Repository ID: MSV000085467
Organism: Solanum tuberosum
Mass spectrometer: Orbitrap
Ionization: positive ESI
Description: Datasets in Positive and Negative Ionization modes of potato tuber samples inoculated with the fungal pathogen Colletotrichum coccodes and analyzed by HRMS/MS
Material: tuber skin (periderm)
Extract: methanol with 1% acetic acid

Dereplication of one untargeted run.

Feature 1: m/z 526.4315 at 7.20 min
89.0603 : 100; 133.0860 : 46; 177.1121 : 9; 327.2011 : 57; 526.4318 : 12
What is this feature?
C27H60NO8+; most likely C27H56O8 as [M+NH4]+. No structure assigned. Estimated probability 0.99.
Peak assignments: 526.4318 = C27H60NO8+ precursor | 327.2011 = C14H31O8+
Ranked candidates for C27H56O8 [M+NH4]+: CCCCCCCCCCCCCOCCOCCOCCOCCOCCOCCOCCO, p=0.19 | CCCCCCCCCCCC(C)OCCOCCOCCOCCOCCOCCOCCO (in silico), p=0.10 | not listed, p=0.71

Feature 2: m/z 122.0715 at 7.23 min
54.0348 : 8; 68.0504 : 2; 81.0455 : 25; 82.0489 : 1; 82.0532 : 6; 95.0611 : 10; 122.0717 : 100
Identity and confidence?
Composition C6H8N3+; not identified further. Estimated probability 1.00.
Peak assignments: 122.0717 = C6H8N3+ precursor | 95.0611 = C5H7N2+ loss of HCN | 81.0455 = C4H5N2+ loss of C2H3N | 68.0504 = C4H6N+ loss of C2H2N2 | 54.0348 = C3H4N+ loss of C3H4N2

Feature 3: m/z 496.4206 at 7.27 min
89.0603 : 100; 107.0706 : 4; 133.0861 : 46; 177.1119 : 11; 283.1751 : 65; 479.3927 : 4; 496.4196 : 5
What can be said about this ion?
C26H58NO7+; most likely C26H54O7 as [M+NH4]+. No structure assigned. Likely class: Organooxygen compounds. Estimated probability 0.91.
Peak assignments: 496.4196 = C26H58NO7+ precursor | 283.1751 = C12H27O7+ | 107.0706 = C4H11O3+
Ranked candidates for C26H54O7 [M+NH4]+: 3,6,9,12,15,18-Hexaoxadotriacontan-1-ol, CCCCCCCCCCCCCCOCCOCCOCCOCCOCCOCCO, p=0.30 | CCCCCCCCCCCCC(C)OCCOCCOCCOCCOCCOCCO (in silico), p=0.07 | not listed, p=0.63

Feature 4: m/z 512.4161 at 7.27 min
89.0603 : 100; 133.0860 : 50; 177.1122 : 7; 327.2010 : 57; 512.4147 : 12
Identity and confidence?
C26H58NO8+; most likely C26H54O8 as [M+NH4]+. No structure assigned. Likely class: Organooxygen compounds. Estimated probability 0.96.
Peak assignments: 512.4147 = C26H58NO8+ precursor | 327.2010 = C14H31O8+ | 177.1122 = C8H17O4+ | 133.0860 = C6H13O3+ | 89.0603 = C4H9O2+
Ranked candidates for C26H54O8 [M+NH4]+: Dodecylheptaglycol, CCCCCCCCCCCCOCCOCCOCCOCCOCCOCCOCCO, p=0.30 | CCCCCCCCCCC(C)OCCOCCOCCOCCOCCOCCOCCO (in silico), p=0.05 | not listed, p=0.65

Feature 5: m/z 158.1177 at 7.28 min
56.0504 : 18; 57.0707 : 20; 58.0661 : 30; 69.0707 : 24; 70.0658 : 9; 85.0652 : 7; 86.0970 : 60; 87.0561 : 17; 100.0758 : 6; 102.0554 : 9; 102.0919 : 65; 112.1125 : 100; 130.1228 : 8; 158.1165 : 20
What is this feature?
C8H16NO2+; most likely C8H15NO2 as [M+H]+. No structure assigned. Likely class: Carboxylic acids and derivatives. Estimated probability 0.93.
Peak assignments: 158.1165 = C8H16NO2+ precursor | 130.1228 = C7H16NO+ loss of CO | 112.1125 = C7H14N+ loss of CH2O2 | 102.0919 = C5H12NO+ loss of C3H4O | 102.0554 = C4H8NO2+ loss of C4H8 | 100.0758 = C5H10NO+ loss of C3H6O | 86.0970 = C5H12N+ loss of C3H4O2 | 85.0652 = C5H9O+ loss of C3H7NO | 70.0658 = C4H8N+ loss of C4H8O2 | 69.0707 = C5H9+ loss of C3H7NO2 | 58.0661 = C3H8N+ | 57.0707 = C4H9+ | 56.0504 = C3H6N+

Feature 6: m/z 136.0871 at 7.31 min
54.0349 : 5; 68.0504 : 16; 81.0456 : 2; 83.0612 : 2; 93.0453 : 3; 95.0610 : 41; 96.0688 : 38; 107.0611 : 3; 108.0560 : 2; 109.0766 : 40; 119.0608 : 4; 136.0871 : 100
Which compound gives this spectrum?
Composition C7H10N3+; not identified further. Estimated probability 1.00.
Peak assignments: 136.0871 = C7H10N3+ precursor | 119.0608 = C7H7N2+ loss of NH3 | 109.0766 = C6H9N2+ loss of HCN | 108.0560 = C5H6N3+ loss of C2H4 | 107.0611 = C6H7N2+ loss of CH3N | 95.0610 = C5H7N2+ loss of C2H3N | 93.0453 = C5H5N2+ loss of C2H5N | 83.0612 = C4H7N2+ loss of C3H3N | 81.0456 = C4H5N2+ loss of C3H5N | 68.0504 = C4H6N+ loss of C3H4N2 | 54.0349 = C3H4N+ loss of C4H6N2

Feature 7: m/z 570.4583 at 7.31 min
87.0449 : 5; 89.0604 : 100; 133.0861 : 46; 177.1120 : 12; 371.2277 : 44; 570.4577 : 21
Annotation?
C29H64NO9+; most likely C29H60O9 as [M+NH4]+. No structure assigned. Likely class: Organooxygen compounds. Estimated probability 0.96.
Peak assignments: 570.4577 = C29H64NO9+ precursor | 371.2277 = C16H35O9+ | 177.1120 = C8H17O4+ | 133.0861 = C6H13O3+ | 89.0604 = C4H9O2+ | 87.0449 = C4H7O2+
Ranked candidates for C29H60O9 [M+NH4]+: CCCCCCCCCCCC(C)OCCOCCOCCOCCOCCOCCOCCOCCO, p=0.26 | CCCCCCCCCCCCCOCCOCCOCCOCCOCCOCCOCCOCCO, p=0.14 | CCCCCCCCCCC(CC)OCCOCCOCCOCCOCCOCCOCCOCCO (in silico), p=0.04 | CCCCCCC(CCCCCC)OCCOCCOCCOCCOCCOCCOCCOCCO (in silico), p=0.03 | not listed, p=0.53

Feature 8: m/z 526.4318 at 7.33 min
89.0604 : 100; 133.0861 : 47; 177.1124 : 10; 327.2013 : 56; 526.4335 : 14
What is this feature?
C27H60NO8+; most likely C27H56O8 as [M+NH4]+. No structure assigned. Likely class: Organooxygen compounds. Estimated probability 0.98.
Peak assignments: 526.4335 = C27H60NO8+ precursor | 327.2013 = C14H31O8+
Ranked candidates for C27H56O8 [M+NH4]+: CCCCCCCCCCCCCOCCOCCOCCOCCOCCOCCOCCO, p=0.19 | CCCCCCCCCCCC(C)OCCOCCOCCOCCOCCOCCOCCO (in silico), p=0.10 | not listed, p=0.71

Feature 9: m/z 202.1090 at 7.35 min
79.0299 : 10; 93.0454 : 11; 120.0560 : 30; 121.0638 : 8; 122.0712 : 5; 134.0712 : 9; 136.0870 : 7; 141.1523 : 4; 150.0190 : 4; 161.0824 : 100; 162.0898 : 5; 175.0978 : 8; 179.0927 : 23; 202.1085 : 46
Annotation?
Composition C10H12N5+; not identified further. Estimated probability 0.99.
Peak assignments: 202.1085 = C10H12N5+ precursor | 175.0978 = C9H11N4+ loss of HCN | 161.0824 = C8H9N4+ loss of C2H3N | 136.0870 = C7H10N3+ loss of C3H2N2 | 134.0712 = C7H8N3+ loss of C3H4N2 | 122.0712 = C6H8N3+ loss of C4H4N2 | 120.0560 = C6H6N3+ loss of C4H6N2 | 93.0454 = C5H5N2+ | 79.0299 = C4H3N2+

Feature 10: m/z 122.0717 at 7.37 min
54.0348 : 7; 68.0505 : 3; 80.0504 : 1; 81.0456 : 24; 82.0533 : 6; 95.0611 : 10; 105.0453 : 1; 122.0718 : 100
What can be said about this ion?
Composition C6H8N3+; not identified further. Estimated probability 1.00.
Peak assignments: 122.0718 = C6H8N3+ precursor | 105.0453 = C6H5N2+ loss of NH3 | 95.0611 = C5H7N2+ loss of HCN | 81.0456 = C4H5N2+ loss of C2H3N | 80.0504 = C5H6N+ loss of CH2N2 | 68.0505 = C4H6N+ loss of C2H2N2 | 54.0348 = C3H4N+ loss of C3H4N2

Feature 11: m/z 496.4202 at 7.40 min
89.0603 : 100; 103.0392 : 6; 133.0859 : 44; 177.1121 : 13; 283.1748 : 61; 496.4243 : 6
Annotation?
C26H58NO7+; most likely C26H54O7 as [M+NH4]+. No structure assigned. Estimated probability 0.92.
Peak assignments: 496.4243 = C26H58NO7+ precursor | 283.1748 = C12H27O7+ | 103.0392 = C4H7O3+
Ranked candidates for C26H54O7 [M+NH4]+: 3,6,9,12,15,18-Hexaoxadotriacontan-1-ol, CCCCCCCCCCCCCCOCCOCCOCCOCCOCCOCCO, p=0.30 | CCCCCCCCCCCCC(C)OCCOCCOCCOCCOCCOCCO (in silico), p=0.07 | not listed, p=0.63

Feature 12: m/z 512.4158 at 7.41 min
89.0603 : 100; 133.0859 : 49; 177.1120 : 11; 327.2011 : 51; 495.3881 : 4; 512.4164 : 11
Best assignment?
C26H58NO8+; most likely C26H54O8 as [M+NH4]+. No structure assigned. Likely class: Organooxygen compounds. Estimated probability 0.96.
Peak assignments: 512.4164 = C26H58NO8+ precursor | 495.3881 = C26H55O8+ loss of NH3 | 327.2011 = C14H31O8+ | 177.1120 = C8H17O4+ | 133.0859 = C6H13O3+ | 89.0603 = C4H9O2+
Ranked candidates for C26H54O8 [M+NH4]+: Dodecylheptaglycol, CCCCCCCCCCCCOCCOCCOCCOCCOCCOCCOCCO, p=0.30 | CCCCCCCCCCC(C)OCCOCCOCCOCCOCCOCCOCCO (in silico), p=0.05 | not listed, p=0.65

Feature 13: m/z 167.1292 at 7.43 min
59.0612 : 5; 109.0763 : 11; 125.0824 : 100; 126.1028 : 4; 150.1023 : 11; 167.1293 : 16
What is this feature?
Composition C8H15N4+; not identified further. Estimated probability 1.00.
Peak assignments: 167.1293 = C8H15N4+ precursor | 150.1023 = C8H12N3+ loss of NH3 | 126.1028 = C6H12N3+ loss of C2H3N | 125.0824 = C5H9N4+ loss of C3H6 | 109.0763 = C6H9N2+ loss of C2H6N2 | 59.0612 = C2H7N2+

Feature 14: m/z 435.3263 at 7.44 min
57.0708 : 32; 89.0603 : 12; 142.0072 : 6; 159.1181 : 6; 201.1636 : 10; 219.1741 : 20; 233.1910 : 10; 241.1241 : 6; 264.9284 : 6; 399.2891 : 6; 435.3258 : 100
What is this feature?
Tentative composition C30H43O2+. Estimated probability 0.69.
Peak assignments: 435.3258 = C30H43O2+ precursor | 241.1241 = C16H17O2+ | 233.1910 = C16H25O+ | 219.1741 = C15H23O+ | 201.1636 = C15H21+ | 159.1181 = C12H15+ | 57.0708 = C4H9+

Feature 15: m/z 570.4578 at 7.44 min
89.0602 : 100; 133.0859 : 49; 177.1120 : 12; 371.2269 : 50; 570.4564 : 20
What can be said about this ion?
C29H64NO9+; most likely C29H60O9 as [M+NH4]+. No structure assigned. Likely class: Organooxygen compounds. Estimated probability 0.95.
Peak assignments: 570.4564 = C29H64NO9+ precursor | 371.2269 = C16H35O9+ | 177.1120 = C8H17O4+ | 133.0859 = C6H13O3+ | 89.0602 = C4H9O2+
Ranked candidates for C29H60O9 [M+NH4]+: CCCCCCCCCCCC(C)OCCOCCOCCOCCOCCOCCOCCOCCO, p=0.26 | CCCCCCCCCCCCCOCCOCCOCCOCCOCCOCCOCCOCCO, p=0.14 | CCCCCCCCCCC(CC)OCCOCCOCCOCCOCCOCCOCCOCCO (in silico), p=0.04 | CCCCCCC(CCCCCC)OCCOCCOCCOCCOCCOCCOCCOCCO (in silico), p=0.03 | not listed, p=0.53

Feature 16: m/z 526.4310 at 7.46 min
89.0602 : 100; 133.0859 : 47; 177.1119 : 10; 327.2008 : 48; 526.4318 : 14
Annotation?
C27H60NO8+; most likely C27H56O8 as [M+NH4]+. No structure assigned. Likely class: Organooxygen compounds. Estimated probability 0.99.
Peak assignments: 526.4318 = C27H60NO8+ precursor | 327.2008 = C14H31O8+
Ranked candidates for C27H56O8 [M+NH4]+: CCCCCCCCCCCCCOCCOCCOCCOCCOCCOCCOCCO, p=0.19 | CCCCCCCCCCCC(C)OCCOCCOCCOCCOCCOCCOCCO (in silico), p=0.10 | not listed, p=0.71

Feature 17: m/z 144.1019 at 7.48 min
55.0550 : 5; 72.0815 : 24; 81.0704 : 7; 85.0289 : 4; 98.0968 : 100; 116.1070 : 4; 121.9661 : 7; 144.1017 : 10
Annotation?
Composition C7H14NO2+; not identified further. Likely class: Carboxylic acids and derivatives. Estimated probability 1.00.
Peak assignments: 144.1017 = C7H14NO2+ precursor | 116.1070 = C6H14NO+ loss of CO | 98.0968 = C6H12N+ loss of CH2O2 | 85.0289 = C4H5O2+ loss of C3H9N | 81.0704 = C6H9+ loss of CH5NO2 | 72.0815 = C4H10N+ loss of C3H4O2 | 55.0550 = C4H7+ loss of C3H7NO2

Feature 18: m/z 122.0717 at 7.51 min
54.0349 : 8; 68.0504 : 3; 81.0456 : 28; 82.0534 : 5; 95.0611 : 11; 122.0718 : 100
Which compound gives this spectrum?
Composition C6H8N3+; not identified further. Estimated probability 1.00.
Peak assignments: 122.0718 = C6H8N3+ precursor | 95.0611 = C5H7N2+ loss of HCN | 81.0456 = C4H5N2+ loss of C2H3N | 68.0504 = C4H6N+ loss of C2H2N2 | 54.0349 = C3H4N+ loss of C3H4N2

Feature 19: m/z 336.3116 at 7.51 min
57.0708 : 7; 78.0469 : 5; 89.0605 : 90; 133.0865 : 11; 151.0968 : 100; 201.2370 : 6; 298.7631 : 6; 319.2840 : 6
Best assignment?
[M+NH4]+ of C18H38O4: Triethylene Glycol Monododecyl Ether, CCCCCCCCCCCCOCCOCCOCCO, or an isomer much like it. Likely class: Organooxygen compounds. Estimated probability 0.92.
Peak assignments: 319.2840 = C18H39O4+ loss of NH3 | 151.0968 = C6H15O4+ | 57.0708 = C4H9+
Ranked candidates for C18H38O4 [M+NH4]+: Triethylene Glycol Monododecyl Ether, CCCCCCCCCCCCOCCOCCOCCO, p=0.41 | 2-[2-[2-(10-methylundecoxy)ethoxy]ethoxy]ethanol, CC(C)CCCCCCCCCOCCOCCOCCO, p=0.06 | 2-[2-[2-(3-methylundecoxy)ethoxy]ethoxy]ethanol, CCCCCCCCC(C)CCOCCOCCOCCO, p=0.05 | 2-[2-[2-(9-methylundecoxy)ethoxy]ethoxy]ethanol, CCC(C)CCCCCCCCOCCOCCOCCO, p=0.04 | 2-[2-[2-(5-methylundecoxy)ethoxy]ethoxy]ethanol, CCCCCCC(C)CCCCOCCOCCOCCO, p=0.03 | not listed, p=0.41

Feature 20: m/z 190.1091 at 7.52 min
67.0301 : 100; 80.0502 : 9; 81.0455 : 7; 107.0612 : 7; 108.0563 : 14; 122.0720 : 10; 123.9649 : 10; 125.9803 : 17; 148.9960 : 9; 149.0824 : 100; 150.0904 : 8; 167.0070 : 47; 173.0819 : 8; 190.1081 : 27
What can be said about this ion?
Composition C9H12N5+; not identified further. Estimated probability 0.95.
Peak assignments: 190.1081 = C9H12N5+ precursor | 173.0819 = C9H9N4+ loss of NH3 | 149.0824 = C7H9N4+ loss of C2H3N | 122.0720 = C6H8N3+ loss of C3H4N2 | 108.0563 = C5H6N3+ loss of C4H6N2 | 107.0612 = C6H7N2+ loss of C3H5N3 | 81.0455 = C4H5N2+ | 80.0502 = C5H6N+ | 67.0301 = C3H3N2+

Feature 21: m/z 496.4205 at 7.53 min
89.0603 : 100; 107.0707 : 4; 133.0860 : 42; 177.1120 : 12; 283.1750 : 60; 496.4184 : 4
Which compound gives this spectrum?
C26H58NO7+; most likely C26H54O7 as [M+NH4]+. No structure assigned. Likely class: Organooxygen compounds. Estimated probability 0.92.
Peak assignments: 496.4184 = C26H58NO7+ precursor | 283.1750 = C12H27O7+ | 107.0707 = C4H11O3+
Ranked candidates for C26H54O7 [M+NH4]+: 3,6,9,12,15,18-Hexaoxadotriacontan-1-ol, CCCCCCCCCCCCCCOCCOCCOCCOCCOCCOCCO, p=0.30 | CCCCCCCCCCCCC(C)OCCOCCOCCOCCOCCOCCO (in silico), p=0.07 | not listed, p=0.63

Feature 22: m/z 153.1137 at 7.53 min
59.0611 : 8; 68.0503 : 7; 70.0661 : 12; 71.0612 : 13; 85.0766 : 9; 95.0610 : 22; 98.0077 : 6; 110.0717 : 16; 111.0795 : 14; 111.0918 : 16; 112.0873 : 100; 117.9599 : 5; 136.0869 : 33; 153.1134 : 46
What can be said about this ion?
Composition C7H13N4+; not identified further. Estimated probability 1.00.
Peak assignments: 153.1134 = C7H13N4+ precursor | 136.0869 = C7H10N3+ loss of NH3 | 112.0873 = C5H10N3+ loss of C2H3N | 111.0918 = C6H11N2+ loss of CH2N2 | 110.0717 = C5H8N3+ loss of C2H5N | 95.0610 = C5H7N2+ loss of C2H6N2 | 85.0766 = C4H9N2+ loss of C3H4N2 | 71.0612 = C3H7N2+ loss of C4H6N2 | 70.0661 = C4H8N+ loss of C3H5N3 | 68.0503 = C4H6N+ loss of C3H7N3 | 59.0611 = C2H7N2+ loss of C5H6N2

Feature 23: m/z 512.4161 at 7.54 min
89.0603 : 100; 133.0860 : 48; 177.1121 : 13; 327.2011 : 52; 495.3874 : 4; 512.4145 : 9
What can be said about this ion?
C26H58NO8+; most likely C26H54O8 as [M+NH4]+. No structure assigned. Likely class: Organooxygen compounds. Estimated probability 0.95.
Peak assignments: 512.4145 = C26H58NO8+ precursor | 327.2011 = C14H31O8+ | 177.1121 = C8H17O4+ | 133.0860 = C6H13O3+ | 89.0603 = C4H9O2+
Ranked candidates for C26H54O8 [M+NH4]+: Dodecylheptaglycol, CCCCCCCCCCCCOCCOCCOCCOCCOCCOCCOCCO, p=0.30 | CCCCCCCCCCC(C)OCCOCCOCCOCCOCCOCCOCCO (in silico), p=0.05 | not listed, p=0.65

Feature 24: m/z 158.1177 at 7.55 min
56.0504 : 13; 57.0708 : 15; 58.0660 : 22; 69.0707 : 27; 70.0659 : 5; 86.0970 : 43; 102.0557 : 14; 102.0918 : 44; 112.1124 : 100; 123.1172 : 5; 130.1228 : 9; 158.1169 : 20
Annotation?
C8H16NO2+; most likely C8H15NO2 as [M+H]+. No structure assigned. Estimated probability 0.93.
Peak assignments: 158.1169 = C8H16NO2+ precursor | 130.1228 = C7H16NO+ loss of CO | 112.1124 = C7H14N+ loss of CH2O2 | 102.0918 = C5H12NO+ loss of C3H4O | 102.0557 = C4H8NO2+ loss of C4H8 | 86.0970 = C5H12N+ loss of C3H4O2 | 70.0659 = C4H8N+ loss of C4H8O2 | 69.0707 = C5H9+ loss of C3H7NO2 | 58.0660 = C3H8N+ | 57.0708 = C4H9+ | 56.0504 = C3H6N+

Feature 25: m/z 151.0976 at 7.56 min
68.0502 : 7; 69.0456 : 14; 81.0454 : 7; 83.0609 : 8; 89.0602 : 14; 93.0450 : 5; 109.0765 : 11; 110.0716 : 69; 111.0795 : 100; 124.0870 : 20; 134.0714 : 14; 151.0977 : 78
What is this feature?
Composition C7H11N4+; not identified further. Estimated probability 0.99.
Peak assignments: 151.0977 = C7H11N4+ precursor | 134.0714 = C7H8N3+ loss of NH3 | 124.0870 = C6H10N3+ loss of HCN | 110.0716 = C5H8N3+ loss of C2H3N | 109.0765 = C6H9N2+ loss of CH2N2 | 93.0450 = C5H5N2+ loss of C2H6N2 | 83.0609 = C4H7N2+ loss of C3H4N2 | 81.0454 = C4H5N2+ loss of C3H6N2 | 69.0456 = C3H5N2+ loss of C4H6N2 | 68.0502 = C4H6N+ loss of C3H5N3

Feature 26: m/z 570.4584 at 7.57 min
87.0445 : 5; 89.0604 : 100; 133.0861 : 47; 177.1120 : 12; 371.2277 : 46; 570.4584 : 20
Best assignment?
C29H64NO9+; most likely C29H60O9 as [M+NH4]+. No structure assigned. Likely class: Organooxygen compounds. Estimated probability 0.96.
Peak assignments: 570.4584 = C29H64NO9+ precursor | 371.2277 = C16H35O9+ | 177.1120 = C8H17O4+ | 133.0861 = C6H13O3+ | 89.0604 = C4H9O2+ | 87.0445 = C4H7O2+
Ranked candidates for C29H60O9 [M+NH4]+: CCCCCCCCCCCC(C)OCCOCCOCCOCCOCCOCCOCCOCCO, p=0.26 | CCCCCCCCCCCCCOCCOCCOCCOCCOCCOCCOCCOCCO, p=0.14 | CCCCCCCCCCC(CC)OCCOCCOCCOCCOCCOCCOCCOCCO (in silico), p=0.04 | CCCCCCC(CCCCCC)OCCOCCOCCOCCOCCOCCOCCOCCO (in silico), p=0.03 | not listed, p=0.53

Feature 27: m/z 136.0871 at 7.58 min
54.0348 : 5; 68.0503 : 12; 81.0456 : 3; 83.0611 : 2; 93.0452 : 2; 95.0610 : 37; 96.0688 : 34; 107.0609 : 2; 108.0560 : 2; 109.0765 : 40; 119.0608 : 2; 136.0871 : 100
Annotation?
Composition C7H10N3+; not identified further. Estimated probability 1.00.
Peak assignments: 136.0871 = C7H10N3+ precursor | 119.0608 = C7H7N2+ loss of NH3 | 109.0765 = C6H9N2+ loss of HCN | 108.0560 = C5H6N3+ loss of C2H4 | 107.0609 = C6H7N2+ loss of CH3N | 95.0610 = C5H7N2+ loss of C2H3N | 93.0452 = C5H5N2+ loss of C2H5N | 83.0611 = C4H7N2+ loss of C3H3N | 81.0456 = C4H5N2+ loss of C3H5N | 68.0503 = C4H6N+ loss of C3H4N2 | 54.0348 = C3H4N+ loss of C4H6N2

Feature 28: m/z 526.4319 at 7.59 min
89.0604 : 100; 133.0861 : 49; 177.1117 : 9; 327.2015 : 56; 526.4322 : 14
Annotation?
C27H60NO8+; most likely C27H56O8 as [M+NH4]+. No structure assigned. Likely class: Organooxygen compounds. Estimated probability 0.99.
Peak assignments: 526.4322 = C27H60NO8+ precursor | 327.2015 = C14H31O8+
Ranked candidates for C27H56O8 [M+NH4]+: CCCCCCCCCCCCCOCCOCCOCCOCCOCCOCCOCCO, p=0.19 | CCCCCCCCCCCC(C)OCCOCCOCCOCCOCCOCCOCCO (in silico), p=0.10 | not listed, p=0.71

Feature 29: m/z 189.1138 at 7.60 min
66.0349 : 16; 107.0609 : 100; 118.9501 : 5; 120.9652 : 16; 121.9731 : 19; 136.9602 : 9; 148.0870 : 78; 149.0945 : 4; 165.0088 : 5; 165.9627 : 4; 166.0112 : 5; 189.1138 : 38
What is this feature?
Composition C10H13N4+; not identified further. Estimated probability 1.00.
Peak assignments: 189.1138 = C10H13N4+ precursor | 148.0870 = C8H10N3+ loss of C2H3N | 107.0609 = C6H7N2+ loss of C4H6N2 | 66.0349 = C4H4N+

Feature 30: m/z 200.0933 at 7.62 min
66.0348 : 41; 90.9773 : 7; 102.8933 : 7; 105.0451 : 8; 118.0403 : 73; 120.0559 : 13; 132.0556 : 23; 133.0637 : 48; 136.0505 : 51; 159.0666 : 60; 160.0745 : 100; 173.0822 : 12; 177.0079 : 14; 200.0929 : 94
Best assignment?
Composition C10H10N5+; not identified further. Estimated probability 1.00.
Peak assignments: 200.0929 = C10H10N5+ precursor | 173.0822 = C9H9N4+ loss of HCN | 160.0745 = C8H8N4+• | 159.0666 = C8H7N4+ loss of C2H3N | 133.0637 = C7H7N3+• | 132.0556 = C7H6N3+ loss of C3H4N2 | 120.0559 = C6H6N3+ loss of C4H4N2 | 118.0403 = C6H4N3+ loss of C4H6N2 | 105.0451 = C6H5N2+ loss of C4H5N3 | 66.0348 = C4H4N+

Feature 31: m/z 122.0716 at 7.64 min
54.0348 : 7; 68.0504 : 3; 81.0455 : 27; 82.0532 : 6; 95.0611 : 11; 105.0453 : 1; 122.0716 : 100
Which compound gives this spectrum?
Composition C6H8N3+; not identified further. Estimated probability 1.00.
Peak assignments: 122.0716 = C6H8N3+ precursor | 105.0453 = C6H5N2+ loss of NH3 | 95.0611 = C5H7N2+ loss of HCN | 81.0455 = C4H5N2+ loss of C2H3N | 68.0504 = C4H6N+ loss of C2H2N2 | 54.0348 = C3H4N+ loss of C3H4N2

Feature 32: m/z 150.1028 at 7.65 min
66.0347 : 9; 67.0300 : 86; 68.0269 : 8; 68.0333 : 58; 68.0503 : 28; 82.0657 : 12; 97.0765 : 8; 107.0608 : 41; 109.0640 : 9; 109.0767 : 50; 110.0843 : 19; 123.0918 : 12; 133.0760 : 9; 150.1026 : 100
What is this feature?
Composition C8H12N3+; not identified further. Estimated probability 0.98.
Peak assignments: 150.1026 = C8H12N3+ precursor | 133.0760 = C8H9N2+ loss of NH3 | 123.0918 = C7H11N2+ loss of HCN | 109.0767 = C6H9N2+ loss of C2H3N | 107.0608 = C6H7N2+ loss of C2H5N | 97.0765 = C5H9N2+ loss of C3H3N | 82.0657 = C5H8N+ loss of C3H4N2 | 68.0503 = C4H6N+ loss of C4H6N2 | 67.0300 = C3H3N2+ loss of C5H9N | 66.0347 = C4H4N+ loss of C4H8N2

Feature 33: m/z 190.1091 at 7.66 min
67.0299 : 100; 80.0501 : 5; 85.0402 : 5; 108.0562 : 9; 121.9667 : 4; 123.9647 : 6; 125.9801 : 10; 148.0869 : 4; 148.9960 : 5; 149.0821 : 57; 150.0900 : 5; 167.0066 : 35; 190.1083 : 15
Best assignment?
Composition C9H12N5+; not identified further. Estimated probability 0.95.
Peak assignments: 190.1083 = C9H12N5+ precursor | 149.0821 = C7H9N4+ loss of C2H3N | 148.0869 = C8H10N3+ loss of CH2N2 | 108.0562 = C5H6N3+ loss of C4H6N2 | 80.0501 = C5H6N+ | 67.0299 = C3H3N2+
